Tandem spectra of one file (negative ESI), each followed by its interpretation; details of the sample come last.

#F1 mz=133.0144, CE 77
strong (>30%): 71.0139 [C3H3O2-] 115.0039 [C4H3O4-] 133.0145 [precursor]
medium (5-30%): 43.0190 [C2H3O-] 72.9932 [C2HO3-] 89.0249 [C3H5O3-]
Best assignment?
Neutral formula C4H6O5 ([M-H]-); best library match Malic acid, SMILES O=C(O)CC(O)C(=O)O. Belongs to Organic acids and derivatives / Hydroxy acids and derivatives. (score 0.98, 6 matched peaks). Eluted at 16.6 min.

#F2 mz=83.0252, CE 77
strong (>30%): 41.0146 83.0253 [precursor]
medium (5-30%): 40.0068 40.0193 [C2H2N-] 41.9987 [CNO-] 68.0018 [C2N2O-•]
Identity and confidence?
Likely formula C3H4N2O ([M-H]-, ion C3H3N2O-). Eluted at 16.5 min.
Chance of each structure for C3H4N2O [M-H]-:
  N-cyanoacetamide, CC(=O)NC#N, p=31%
  not listed, p=69%

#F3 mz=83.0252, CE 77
strong (>30%): 41.0146 83.0252 [precursor]
medium (5-30%): 40.0194 [C2H2N-] 41.9987 [CNO-]
weak (<5%): 40.0068 68.0017 [C2N2O-•]
Best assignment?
Likely formula C3H4N2O ([M-H]-, ion C3H3N2O-). Eluted at 16.6 min.
Chance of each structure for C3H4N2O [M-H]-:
  N-cyanoacetamide, CC(=O)NC#N, p=31%
  not listed, p=69%

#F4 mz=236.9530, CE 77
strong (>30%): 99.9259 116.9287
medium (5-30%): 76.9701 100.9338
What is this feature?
Unassigned. Eluted at 16.3 min.

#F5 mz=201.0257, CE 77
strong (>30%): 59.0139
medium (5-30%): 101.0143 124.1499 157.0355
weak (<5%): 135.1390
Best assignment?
No confident match or formula. Eluted at 16.4 min.

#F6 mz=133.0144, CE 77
strong (>30%): 71.0139 [C3H3O2-] 115.0039 [C4H3O4-] 133.0145 [precursor]
medium (5-30%): 43.0190 [C2H3O-] 72.9934 [C2HO3-] 89.0244 [C3H5O3-]
What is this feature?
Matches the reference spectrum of Malic acid. Formula C4H6O5, ion [M-H]-, structure O=C(O)CC(O)C(=O)O. A positional isomer or stereoisomer could give the same spectrum. Belongs to Organic acids and derivatives / Hydroxy acids and derivatives. Eluted at 16.3 min.

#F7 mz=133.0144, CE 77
strong (>30%): 71.0140 [C3H3O2-] 115.0039 [C4H3O4-] 133.0145 [precursor]
medium (5-30%): 43.0189 [C2H3O-] 72.9931 [C2HO3-] 89.0247 [C3H5O3-]
Annotation?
[M-H]- of Malic acid (C4H6O5); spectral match. O=C(O)CC(O)C(=O)O. Belongs to Hydroxy acids and derivatives. Eluted at 16.6 min.

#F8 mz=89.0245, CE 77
strong (>30%): 43.0191 [C2H3O-] 89.0246 [precursor]
medium (5-30%): 41.0034 [C2HO-] 56.0294
Which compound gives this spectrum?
Ion formula C3H5O3-; adduct and structure open. Eluted at 16.4 min.

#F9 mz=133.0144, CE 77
strong (>30%): 71.0139 [C3H3O2-] 115.0039 [C4H3O4-] 133.0144 [precursor]
medium (5-30%): 41.0034 [C2HO-] 43.0190 [C2H3O-] 72.9933 [C2HO3-] 89.0245 [C3H5O3-]
What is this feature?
Malic acid, C4H6O5, [M-H]-, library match (level 2). SMILES O=C(O)CC(O)C(=O)O. Compound class: Organic acids and derivatives > Hydroxy acids and derivatives. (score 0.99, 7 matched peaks). Eluted at 16.4 min.

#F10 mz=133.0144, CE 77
strong (>30%): 71.0140 [C3H3O2-] 115.0039 [C4H3O4-] 133.0145 [precursor]
medium (5-30%): 43.0190 [C2H3O-] 72.9934 [C2HO3-] 89.0246 [C3H5O3-]
weak (<5%): 41.0034 [C2HO-]
Which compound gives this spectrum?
Malic acid, C4H6O5, [M-H]-, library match (level 2). SMILES O=C(O)CC(O)C(=O)O Stereochemistry is not determined. Compound class: Organic acids and derivatives / Hydroxy acids and derivatives. Eluted at 16.4 min.

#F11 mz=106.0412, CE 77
strong (>30%): 106.0413 [precursor]
medium (5-30%): 41.0147 65.0148 [C3HN2-]
weak (<5%): 58.9748 65.9006 68.8860
Annotation?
Likely formula C5H5N3 ([M-H]-, ion C5H4N3-). Eluted at 16.4 min.

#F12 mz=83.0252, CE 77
strong (>30%): 41.0146 83.0253 [precursor]
medium (5-30%): 41.9986 [CNO-]
weak (<5%): 40.0193 [C2H2N-] 43.0027 68.0017 [C2N2O-•]
Annotation?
Likely formula C3H4N2O ([M-H]-, ion C3H3N2O-). Eluted at 16.8 min.
Chance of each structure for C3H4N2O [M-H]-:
  N-cyanoacetamide, CC(=O)NC#N, p=31%
  not listed, p=69%

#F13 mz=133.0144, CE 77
strong (>30%): 71.0140 [C3H3O2-] 115.0039 [C4H3O4-] 133.0145 [precursor]
medium (5-30%): 43.0190 [C2H3O-] 72.9933 [C2HO3-] 89.0245 [C3H5O3-]
What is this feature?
Putatively Malic acid (C4H6O5, [M-H]-): O=C(O)CC(O)C(=O)O. (Organic acids and derivatives / Hydroxy acids and derivatives). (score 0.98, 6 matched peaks). Eluted at 16.5 min.

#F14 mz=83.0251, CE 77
strong (>30%): 83.0252 [precursor]
medium (5-30%): 40.0068 41.0146 41.9986 [CNO-] 68.0017 [C2N2O-•]
weak (<5%): 77.0568
Annotation?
Likely formula C3H4N2O ([M-H]-, ion C3H3N2O-). Eluted at 16.3 min.
Chance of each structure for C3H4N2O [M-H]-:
  N-cyanoacetamide, CC(=O)NC#N, p=43%
  not listed, p=57%

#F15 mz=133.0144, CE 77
strong (>30%): 71.0140 [C3H3O2-] 115.0039 [C4H3O4-] 133.0144 [precursor]
medium (5-30%): 43.0191 [C2H3O-] 72.9932 [C2HO3-] 89.0248 [C3H5O3-]
weak (<5%): 41.0034 [C2HO-]
What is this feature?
[M-H]-, C4H6O5, O=C(O)CC(O)C(=O)O, Malic acid [level 2] Isomers are not excluded. Compound class: Hydroxy acids and derivatives. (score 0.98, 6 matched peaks). Eluted at 16.5 min.

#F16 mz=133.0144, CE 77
strong (>30%): 71.0140 [C3H3O2-] 115.0039 [C4H3O4-] 133.0145 [precursor]
medium (5-30%): 43.0190 [C2H3O-] 72.9933 [C2HO3-] 89.0247 [C3H5O3-]
What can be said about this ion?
Neutral formula C4H6O5 ([M-H]-); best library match Malic acid, SMILES C(=O)(O)C(O)CC(=O)O. Compound class: Hydroxy acids and derivatives. Eluted at 16.2 min.

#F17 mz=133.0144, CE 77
strong (>30%): 71.0140 [C3H3O2-] 115.0039 [C4H3O4-] 133.0145 [precursor]
medium (5-30%): 43.0191 [C2H3O-] 72.9932 [C2HO3-] 89.0249 [C3H5O3-]
What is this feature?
Neutral formula C4H6O5 ([M-H]-); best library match Malic acid, SMILES O=C(O)CC(O)C(=O)O. No standard was run, so an isomer is possible. Class: Organic acids and derivatives > Hydroxy acids and derivatives. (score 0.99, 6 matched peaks). Eluted at 16.7 min.

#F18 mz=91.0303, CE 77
strong (>30%): 91.0303 [precursor]
medium (5-30%): 50.0037 [C3N-] 72.0783
Best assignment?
Ion formula C5H3N2-; adduct and structure open. Another ion of the same compound would help confirm this. Eluted at 16.4 min.

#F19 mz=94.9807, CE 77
strong (>30%): 76.9701 [CHO2S-] 94.9809 [precursor]
medium (5-30%): 53.0569 53.9002
Which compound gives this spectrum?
Ion formula CH3O3S-; adduct and structure open. Eluted at 16.3 min.
Chance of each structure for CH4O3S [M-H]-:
  Methanesulfonic acid, CS(=O)(=O)O, p=28%
  C=S(=O)(O)O, p=4%
  not listed, p=68%

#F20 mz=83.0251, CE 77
strong (>30%): 41.0146 83.0252 [precursor]
medium (5-30%): 40.0068 41.9987 [CNO-] 68.0018 [C2N2O-•]
Identity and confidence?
Likely formula C3H4N2O ([M-H]-, ion C3H3N2O-). Eluted at 16.4 min.
Chance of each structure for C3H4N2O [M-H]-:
  N-cyanoacetamide, CC(=O)NC#N, p=43%
  not listed, p=57%

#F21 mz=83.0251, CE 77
strong (>30%): 41.0145 83.0252 [precursor]
medium (5-30%): 40.0068 68.0017 [C2N2O-•]
weak (<5%): 40.0194 [C2H2N-]
Best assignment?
Likely formula C3H4N2O ([M-H]-, ion C3H3N2O-). Eluted at 16.4 min.
Chance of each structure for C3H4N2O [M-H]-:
  N-cyanoacetamide, CC(=O)NC#N, p=43%
  not listed, p=57%

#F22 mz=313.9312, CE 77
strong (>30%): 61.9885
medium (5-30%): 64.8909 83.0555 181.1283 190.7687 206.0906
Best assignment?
Unassigned. Eluted at 16.3 min.

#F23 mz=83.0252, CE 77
strong (>30%): 41.0146 83.0252 [precursor]
medium (5-30%): 40.0194 [C2H2N-] 41.9987 [CNO-]
Which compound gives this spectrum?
Likely formula C3H4N2O ([M-H]-, ion C3H3N2O-). Eluted at 16.5 min.
Chance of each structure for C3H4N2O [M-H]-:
  N-cyanoacetamide, CC(=O)NC#N, p=31%
  not listed, p=69%

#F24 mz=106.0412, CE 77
strong (>30%): 41.0146 106.0413 [precursor]
medium (5-30%): 64.0195 [C4H2N-] 65.0148 [C3HN2-]
Best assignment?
Likely formula C5H5N3 ([M-H]-, ion C5H4N3-). Eluted at 16.6 min.
Chance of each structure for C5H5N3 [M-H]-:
  5-ethynyl-1H-imidazol-2-amine, C#Cc1cnc(N)[nH]1, p=10%
  CC(CC#N)=NC#N (in silico), p=4%
  not listed, p=86%

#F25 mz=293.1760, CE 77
strong (>30%): 220.1463 [C14H20O2-•] 221.1550 [C14H21O2-] 236.1054 [C13H16O4-•] 274.8814
medium (5-30%): 236.1303
Annotation?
Ion formula C17H25O4-; adduct and structure open. Eluted at 16.4 min.
Chance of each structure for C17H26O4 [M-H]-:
  Embelin, CCCCCCCC=CCCc1c(O)c(O)cc(O)c1O, p=14%
  not listed, p=86%

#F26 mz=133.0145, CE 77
strong (>30%): 71.0140 [C3H3O2-] 115.0039 [C4H3O4-] 133.0146 [precursor]
medium (5-30%): 43.0190 [C2H3O-] 72.9932 [C2HO3-] 89.0248 [C3H5O3-]
weak (<5%): 41.0034 [C2HO-]
Best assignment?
Level 2: Malic acid | C4H6O5 | [M-H]- | O=C(O)CC(O)C(=O)O A positional isomer or stereoisomer could give the same spectrum. Belongs to Hydroxy acids and derivatives. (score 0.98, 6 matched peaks). Eluted at 16.7 min.

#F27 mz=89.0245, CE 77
strong (>30%): 43.0190 [C2H3O-] 89.0245 [precursor]
medium (5-30%): 41.0034 [C2HO-] 42.9754 46.0243 49.9720 55.0023
Identity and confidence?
Ion formula C3H5O3-; adduct and structure open. Eluted at 16.3 min.

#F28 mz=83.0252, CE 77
strong (>30%): 41.0146 83.0252 [precursor]
medium (5-30%): 41.9987 [CNO-] 68.0019 [C2N2O-•]
weak (<5%): 40.0069 40.0193 [C2H2N-] 49.0392
Which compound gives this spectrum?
Likely formula C3H4N2O ([M-H]-, ion C3H3N2O-). Eluted at 16.7 min.
Chance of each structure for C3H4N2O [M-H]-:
  N-cyanoacetamide, CC(=O)NC#N, p=31%
  not listed, p=69%

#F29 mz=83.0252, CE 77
strong (>30%): 41.0147 83.0253 [precursor]
medium (5-30%): 40.0068 41.9987 [CNO-]
weak (<5%): 46.0048 68.0020 [C2N2O-•]
What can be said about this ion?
Likely formula C3H4N2O ([M-H]-, ion C3H3N2O-). Eluted at 16.6 min.
Chance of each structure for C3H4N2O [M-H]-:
  N-cyanoacetamide, CC(=O)NC#N, p=43%
  not listed, p=57%

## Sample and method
Sample origin: Escherichia coli
Mass spectrometer: Thermo Orbitrap Exploris 240
Sample: time: 4 h; strain: clinical isolate; dose: 4x MIC; material: bacterial cell pellet
Study: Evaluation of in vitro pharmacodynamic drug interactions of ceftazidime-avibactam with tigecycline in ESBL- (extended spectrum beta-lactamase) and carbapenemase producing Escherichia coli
